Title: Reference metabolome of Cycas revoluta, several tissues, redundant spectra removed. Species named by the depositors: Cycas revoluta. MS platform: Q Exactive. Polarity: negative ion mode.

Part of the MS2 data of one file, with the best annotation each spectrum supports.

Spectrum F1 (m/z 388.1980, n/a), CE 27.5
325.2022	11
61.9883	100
Ion formula C18H30NO8-; adduct and structure open.

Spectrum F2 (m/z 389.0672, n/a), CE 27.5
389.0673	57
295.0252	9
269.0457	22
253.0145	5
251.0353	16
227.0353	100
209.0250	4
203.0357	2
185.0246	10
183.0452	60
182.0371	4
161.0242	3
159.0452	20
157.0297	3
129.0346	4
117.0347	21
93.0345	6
Likely formula C22H14O7 ([M-H]-, ion C22H13O7-).
Annotated peaks: 93.0345 C6H5O- | 117.0347 C8H5O- | 129.0346 C9H5O- | 159.0452 C10H7O2- | 183.0452 C12H7O2- | 227.0353 C13H7O4- | 269.0457 C15H9O5- | 389.0673 precursor

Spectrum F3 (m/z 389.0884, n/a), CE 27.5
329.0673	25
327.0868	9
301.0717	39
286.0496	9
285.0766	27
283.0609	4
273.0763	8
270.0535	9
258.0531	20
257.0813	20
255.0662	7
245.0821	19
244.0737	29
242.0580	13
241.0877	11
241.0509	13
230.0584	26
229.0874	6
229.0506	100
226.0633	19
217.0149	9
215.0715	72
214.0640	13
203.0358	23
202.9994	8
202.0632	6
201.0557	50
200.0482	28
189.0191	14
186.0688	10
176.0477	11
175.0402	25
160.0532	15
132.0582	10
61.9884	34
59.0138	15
Ion formula C19H17O9-; adduct and structure open.
Annotated peaks: 59.0138 C2H3O2- | 160.0532 C10H8O2-• | 175.0402 C10H7O3- | 176.0477 C10H8O3-• | 200.0482 C12H8O3-• | 201.0557 C12H9O3- | 203.0358 C11H7O4- | 214.0640 C13H10O3-• | 215.0715 C13H11O3- | 226.0633 C14H10O3-• | 229.0506 C13H9O4- | 229.0874 C14H13O3- | 230.0584 C13H10O4-• | 241.0509 C14H9O4- | 241.0877 C15H13O3- | 242.0580 C14H10O4-• | 244.0737 C14H12O4-• | 245.0821 C14H13O4- | 255.0662 C15H11O4- | 257.0813 C15H13O4- | 258.0531 C14H10O5-• | 273.0763 C15H13O5- | 283.0609 C16H11O5- | 285.0766 C16H13O5- | 301.0717 C16H13O6- (loss of C3H4O3) | 327.0868 C18H15O6- (loss of CH2O3) | 329.0673 C17H13O7- (loss of C2H4O2)
